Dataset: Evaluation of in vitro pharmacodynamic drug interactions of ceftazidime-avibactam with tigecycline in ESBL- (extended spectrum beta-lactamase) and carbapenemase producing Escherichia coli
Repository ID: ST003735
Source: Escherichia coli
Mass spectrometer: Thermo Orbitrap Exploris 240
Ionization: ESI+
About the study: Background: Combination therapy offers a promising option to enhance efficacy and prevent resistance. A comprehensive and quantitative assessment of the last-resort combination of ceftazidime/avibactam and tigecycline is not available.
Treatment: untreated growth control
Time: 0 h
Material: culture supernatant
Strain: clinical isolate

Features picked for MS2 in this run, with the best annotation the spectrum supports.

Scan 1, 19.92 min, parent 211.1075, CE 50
high, over 20%: m/z 70.0650 [C4H8N+],98.0599 [C5H8NO+]
mid, 5 to 20%: m/z 72.0808 [C4H10N+],84.0436 [C4H6NO+],86.0964 [C5H12N+],111.0554 [C5H7N2O+],126.0549 [C6H8NO2+],211.1078 [C10H15N2O3+ (precursor)]
Composition C10H15N2O3+; not identified further.
Candidates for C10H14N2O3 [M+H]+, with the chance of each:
Cyclic-Pro-hyp, O=C1C2CC(O)CN2C(=O)C2CCCN12 (10%)
something else (90%)

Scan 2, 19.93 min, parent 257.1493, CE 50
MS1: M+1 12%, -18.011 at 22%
high, over 20%: m/z 70.0650 [C4H8N+],98.0600 [C5H8NO+],98.0964 [C6H12N+]
mid, 5 to 20%: m/z 126.0549 [C6H8NO2+]
low, up to 5%: m/z 84.0812 [C5H10N+],95.8690
Composition C12H21N2O4+; not identified further. Likely class: Carboxylic acids and derivatives.
Candidates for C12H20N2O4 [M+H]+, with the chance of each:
CCC(C)C(NC(=O)C1CCCN1C=O)C(=O)O (in silico) (6%)
CC(C)CC(NC(=O)C1CCCN1C=O)C(=O)O (in silico) (4%)
something else (90%)

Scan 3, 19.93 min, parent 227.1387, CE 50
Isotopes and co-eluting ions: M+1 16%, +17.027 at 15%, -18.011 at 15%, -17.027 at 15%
high, over 20%: m/z 58.0650 [C3H8N+],68.0496 [C4H6N+],70.0651 [C4H8N+],72.0810 [C4H10N+],82.0652 [C5H8N+],86.0965 [C5H12N+],113.0706 [C5H9N2O+],114.0547 [C5H8NO2+],153.1383 [C9H17N2+],181.1338 [C10H17N2O+],210.1314,227.1384 [C11H19N2O3+ (precursor)]
C11H19N2O3+; most likely C11H18N2O3 as [M+H]+. No structure assigned. Likely class: Carboxylic acids and derivatives.
Candidates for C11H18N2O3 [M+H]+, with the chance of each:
cyclo(L-Leu-L-4-Hyp), CC(C)CC1NC(=O)C2CC(O)CN2C1=O (12%)
CC(C)CC1NC(=O)C2C(O)CCN2C1=O (10%)
CCC(C)C1NC(=O)C2C(O)CCN2C1=O (7%)
CCC(C)C1NC(=O)C2CCC(O)N2C1=O (4%)
Staphyloamide A, CCC(C)C1NC(=O)C2(O)CCCN2C1=O (4%)
something else (63%)

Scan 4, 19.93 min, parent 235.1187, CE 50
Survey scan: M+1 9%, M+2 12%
high, over 20%: m/z 70.0650 [C4H8N+],110.0711 [C5H8N3+],235.1191 [C11H15N4O2+ (precursor)]
mid, 5 to 20%: m/z 82.0526,83.0603 [C4H7N2+],86.0990,162.1020 [C9H12N3+],166.0612 [C7H8N3O2+],190.0960,220.1625,220.1917
[M+H]+, C11H14N4O2, O=C1NC(Cc2cnc[nH]2)C(=O)N2CCCC12, Cyclo(his-pro) [level 2]. (Organic acids and derivatives > Carboxylic acids and derivatives)

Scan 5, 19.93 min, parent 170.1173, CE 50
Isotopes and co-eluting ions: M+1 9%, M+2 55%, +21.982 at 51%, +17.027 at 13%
high, over 20%: m/z 40.0167,65.0328,70.0651 [C4H8N+],72.0805 [C4H10N+],170.1176 [C9H16NO2+ (precursor)]
Composition C9H16NO2+; not identified further.

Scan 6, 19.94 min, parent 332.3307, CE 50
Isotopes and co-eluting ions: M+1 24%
high, over 20%: m/z 58.0650 [C3H8N+],91.0541 [C7H7+],240.2684 [C16H34N+],332.3310 [C23H42N+ (precursor)]
Composition C23H42N+; not identified further. Likely class: Benzene and substituted derivatives.

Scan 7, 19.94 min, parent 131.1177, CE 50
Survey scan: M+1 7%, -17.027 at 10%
high, over 20%: m/z 46.0287 [CH4NO+],58.0288 [C2H4NO+],69.0698 [C5H9+],85.0840,86.0963 [C5H12N+],103.0544,114.0915 [C6H12NO+]
mid, 5 to 20%: m/z 41.0386 [C3H5+],57.0334 [C3H5O+],72.0808 [C4H10N+],85.0477,119.9718,131.1181 [C6H15N2O+ (precursor)]
C6H15N2O+; most likely C6H14N2O as [M+H]+. No structure assigned.
Candidates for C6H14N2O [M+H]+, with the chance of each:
N-(5-aminopentyl)formamide, NCCCCCNC=O (45%)
something else (55%)

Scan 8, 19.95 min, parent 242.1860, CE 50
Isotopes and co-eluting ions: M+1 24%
high, over 20%: m/z 72.0807 [C4H10N+],84.0805 [C5H10N+],85.0395 [C3H5N2O+],86.0966 [C5H12N+],113.1074 [C6H13N2+],141.1024 [C7H13N2O+],197.1646 [C11H21N2O+],225.1597 [C12H21N2O2+],242.1865 [C12H24N3O2+ (precursor)]
mid, 5 to 20%: m/z 69.0698 [C5H9+],70.0650 [C4H8N+],112.0756 [C6H10NO+],113.0339 [C4H5N2O2+],152.1434 [C10H18N+]
Composition C12H24N3O2+; not identified further.

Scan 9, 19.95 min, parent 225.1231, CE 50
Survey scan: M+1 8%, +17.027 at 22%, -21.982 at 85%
high, over 20%: m/z 84.0443 [C4H6NO+],86.0964 [C5H12N+],98.0600 [C5H8NO+],111.0554 [C5H7N2O+],225.1223 [C11H17N2O3+ (precursor)]
mid, 5 to 20%: m/z 50.8960,56.0493 [C3H6N+],70.0651 [C4H8N+],98.0403,186.8387,205.2080
Composition C11H17N2O3+; not identified further.
Candidates, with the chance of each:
CC(C)CC1NC(=O)C2CC(=O)CN2C1=O as [M+H]+ (in silico) (4%)
CC(C)CC1NC(=O)C(CCC(=O)O)NC1=O as [M+H-H2O]+ (3%)
Pyroglutamylleucine, CC(C)CC(NC(=O)C1CCC(=O)N1)C(=O)O as [M+H-H2O]+ (3%)
something else (90%)

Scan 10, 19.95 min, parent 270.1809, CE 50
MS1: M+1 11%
high, over 20%: m/z 84.0809 [C5H10N+],85.0398 [C3H5N2O+],86.0965 [C5H12N+],112.0760 [C6H10NO+],113.1079 [C6H13N2+],141.1020 [C7H13N2O+],211.1446 [C11H19N2O2+],225.1596 [C12H21N2O2+],242.1889
mid, 5 to 20%: m/z 152.1429 [C10H18N+]
Composition C13H24N3O3+; not identified further. Likely class: Carboxylic acids and derivatives.

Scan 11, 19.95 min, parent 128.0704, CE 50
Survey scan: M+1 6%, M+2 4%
high, over 20%: m/z 55.0542 [C4H7+],70.0650 [C4H8N+],82.0650 [C5H8N+],100.0756 [C5H10NO+],128.0709 [C6H10NO2+ (precursor)]
mid, 5 to 20%: m/z 94.9734
C6H10NO2+; most likely C6H9NO2 as [M+H]+. No structure assigned.

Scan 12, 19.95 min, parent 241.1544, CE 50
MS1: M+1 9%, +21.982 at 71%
high, over 20%: m/z 70.0650 [C4H8N+],72.0808 [C4H10N+],82.0652 [C5H8N+],86.0964 [C5H12N+]
mid, 5 to 20%: m/z 55.0540 [C4H7+],84.0447 [C4H6NO+],84.0805 [C5H10N+],241.1557 [C12H21N2O3+ (precursor)]
Composition C12H21N2O3+; not identified further. Likely class: Carboxylic acids and derivatives.

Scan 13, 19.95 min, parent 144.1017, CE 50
high, over 20%: m/z 70.0650 [C4H8N+],98.0600 [C5H8NO+],98.0964 [C6H12N+],144.1018 [C7H14NO2+ (precursor)]
mid, 5 to 20%: m/z 55.0541 [C4H7+],56.0494 [C3H6N+],73.9295
Composition C7H14NO2+; not identified further.

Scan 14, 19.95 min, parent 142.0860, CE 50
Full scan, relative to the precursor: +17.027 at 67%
high, over 20%: m/z 70.0650 [C4H8N+],96.0807 [C6H10N+],142.0861 [C7H12NO2+ (precursor)]
mid, 5 to 20%: m/z 114.0915 [C6H12NO+]
Composition C7H12NO2+; not identified further.

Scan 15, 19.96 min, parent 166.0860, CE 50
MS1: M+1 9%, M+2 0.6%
high, over 20%: m/z 120.0807 [C8H10N+]
mid, 5 to 20%: m/z 103.0542 [C8H7+]
low, up to 5%: m/z 93.0698 [C7H9+],107.0490 [C7H7O+]
Phenylalanine, C9H11NO2, [M+H]+, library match (level 2). SMILES NC(Cc1ccccc1)C(=O)O. (Organic acids and derivatives / Carboxylic acids and derivatives)

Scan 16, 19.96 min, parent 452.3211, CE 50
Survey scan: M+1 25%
high, over 20%: m/z 57.0697 [C4H9+],89.0597 [C4H9O2+],111.0444 [C6H7O2+],155.0703 [C8H11O3+],163.1318 [C8H19O3+]
[M+NH4]+ of C22H42O8: Bis[2-(2-butoxyethoxy)ethyl] hexandioate, CCCCOCCOCCOC(=O)CCCCC(=O)OCCOCCOCCCC, or an isomer much like it.
Candidates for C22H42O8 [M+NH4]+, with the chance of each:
Bis[2-(2-butoxyethoxy)ethyl] hexandioate, CCCCOCCOCCOC(=O)CCCCC(=O)OCCOCCOCCCC (46%)
something else (54%)

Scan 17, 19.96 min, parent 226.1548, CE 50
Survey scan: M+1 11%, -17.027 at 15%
high, over 20%: m/z 70.0651 [C4H8N+],84.0808 [C5H10N+],125.0707 [C6H9N2O+],154.0743 [C7H10N2O2+•],209.1281 [C11H17N2O2+]
mid, 5 to 20%: m/z 84.0445 [C4H6NO+],115.0870 [C5H11N2O+],131.0565,226.1558 [C11H20N3O2+ (precursor)]
Composition C11H20N3O2+; not identified further. Likely class: Carboxylic acids and derivatives.

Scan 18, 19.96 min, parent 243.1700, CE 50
high, over 20%: m/z 70.0651 [C4H8N+],84.0806 [C5H10N+],86.0965 [C5H12N+],98.0600 [C5H8NO+],98.0964 [C6H12N+]
mid, 5 to 20%: m/z 69.0698 [C5H9+],84.0443 [C4H6NO+],126.0555 [C6H8NO2+]
Composition C12H23N2O3+; not identified further.

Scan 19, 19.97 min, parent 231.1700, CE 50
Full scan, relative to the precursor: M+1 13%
high, over 20%: m/z 72.0807 [C4H10N+],86.0963 [C5H12N+]
mid, 5 to 20%: m/z 55.0541 [C4H7+],69.0696
low, up to 5%: m/z 70.0651 [C4H8N+]
[M+H]+ of ValylIsoleucine (C11H22N2O3); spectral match. CCC(C)C(NC(=O)C(N)C(C)C)C(=O)O A positional isomer or stereoisomer could give the same spectrum. Belongs to Organic acids and derivatives / Carboxylic acids and derivatives.

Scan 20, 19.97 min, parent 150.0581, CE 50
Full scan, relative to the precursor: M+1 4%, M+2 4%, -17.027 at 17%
high, over 20%: m/z 56.0494 [C3H6N+],61.0106 [C2H5S+],104.0525 [C4H10NS+],133.0318 [C5H9O2S+]
mid, 5 to 20%: m/z 74.0237 [C2H4NO2+],74.0601 [C3H8NO+],87.0262 [C4H7S+],102.0549 [C4H8NO2+]
low, up to 5%: m/z 150.0590 [C5H12NO2S+ (precursor)]
C5H11NO2S, seen as [M+H]+. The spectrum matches Methionine, CSCCC(N)C(=O)O (MSI level 2). (Organic acids and derivatives > Carboxylic acids and derivatives)

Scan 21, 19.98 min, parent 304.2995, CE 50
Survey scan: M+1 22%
high, over 20%: m/z 58.0650 [C3H8N+],91.0541 [C7H7+],212.2372 [C14H30N+],304.2995 [C21H38N+ (precursor)]
[M]+ of C21H38N: Benzododecinium, CCCCCCCCCCCC[N+](C)(C)Cc1ccccc1, or an isomer much like it.
Candidates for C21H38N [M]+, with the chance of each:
Benzododecinium, CCCCCCCCCCCC[N+](C)(C)Cc1ccccc1 (97%)
something else (3%)

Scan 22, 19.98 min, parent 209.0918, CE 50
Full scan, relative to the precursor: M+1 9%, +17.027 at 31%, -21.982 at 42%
high, over 20%: m/z 70.0650 [C4H8N+],84.0443 [C4H6NO+],181.0977 [C9H13N2O2+]
Composition C10H13N2O3+; not identified further.
Candidates, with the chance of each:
1,7-diazatricyclo[7.3.0.03,7]dodecane-2,6,8-trione, O=C1C2CCC(=O)N2C(=O)C2CCCN12 as [M+H]+ (21%)
Cyclo(Pro-Glu), O=C(O)CCC1NC(=O)C2CCCN2C1=O as [M+H-H2O]+ (10%)
PyroGlu-Pro, O=C1CCC(C(=O)N2CCCC2C(=O)O)N1 as [M+H-H2O]+ (6%)
something else (63%)

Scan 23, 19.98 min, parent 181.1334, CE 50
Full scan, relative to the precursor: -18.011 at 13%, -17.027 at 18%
high, over 20%: m/z 70.0651 [C4H8N+],84.0444 [C4H6NO+],125.0718 [C6H9N2O+],153.1380 [C9H17N2+],181.1331 [C10H17N2O+ (precursor)]
Composition C10H17N2O+; not identified further.

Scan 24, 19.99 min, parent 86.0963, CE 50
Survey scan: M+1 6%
high, over 20%: m/z 44.0494 [C2H6N+],86.0963 [C5H12N+ (precursor)]
mid, 5 to 20%: m/z 41.0385 [C3H5+],43.0541 [C3H7+],69.0697 [C5H9+]
low, up to 5%: m/z 42.0337 [C2H4N+],57.0571,58.0650,68.0491,69.0334
Composition C5H12N+; not identified further.

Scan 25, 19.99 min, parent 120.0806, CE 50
high, over 20%: m/z 56.0494 [C3H6N+],74.0599,103.0541 [C8H7+],120.0806 [C8H10N+ (precursor)]
mid, 5 to 20%: m/z 93.0697 [C7H9+],102.0548
low, up to 5%: m/z 42.0338,57.0334,77.0385 [C6H5+],84.0443,91.0542 [C7H7+],105.0446,118.0645
Composition C8H10N+; not identified further. May be an in-source fragment.

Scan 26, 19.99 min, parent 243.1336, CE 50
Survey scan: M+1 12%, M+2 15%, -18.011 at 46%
high, over 20%: m/z 70.0649 [C4H8N+],84.0443 [C4H6NO+],84.0806 [C5H10N+],86.0965 [C5H12N+],98.0600 [C5H8NO+],98.0964 [C6H12N+],126.0553 [C6H8NO2+]
mid, 5 to 20%: m/z 132.1026 [C6H14NO2+],226.1625
Composition C11H19N2O4+; not identified further.

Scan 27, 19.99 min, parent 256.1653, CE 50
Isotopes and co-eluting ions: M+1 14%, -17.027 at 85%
high, over 20%: m/z 72.0807 [C4H10N+],82.0654 [C5H8N+],84.0807 [C5H10N+],99.0917 [C5H11N2+],112.0756 [C6H10NO+],127.0870 [C6H11N2O+],197.1283 [C10H17N2O2+],211.1434 [C11H19N2O2+],228.1694
mid, 5 to 20%: m/z 96.9785,183.1479
Composition C12H22N3O3+; not identified further. Likely class: Carboxylic acids and derivatives.

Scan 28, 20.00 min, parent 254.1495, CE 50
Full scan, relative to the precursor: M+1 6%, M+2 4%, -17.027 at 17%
high, over 20%: m/z 70.0649 [C4H8N+],84.0806 [C5H10N+],112.0759 [C6H10NO+],125.0706 [C6H9N2O+],195.1123 [C10H15N2O2+],209.1286 [C11H17N2O2+]
mid, 5 to 20%: m/z 93.8991,98.0604 [C5H8NO+],162.9942,186.9366
Composition C12H20N3O3+; not identified further. Likely class: Carboxylic acids and derivatives.
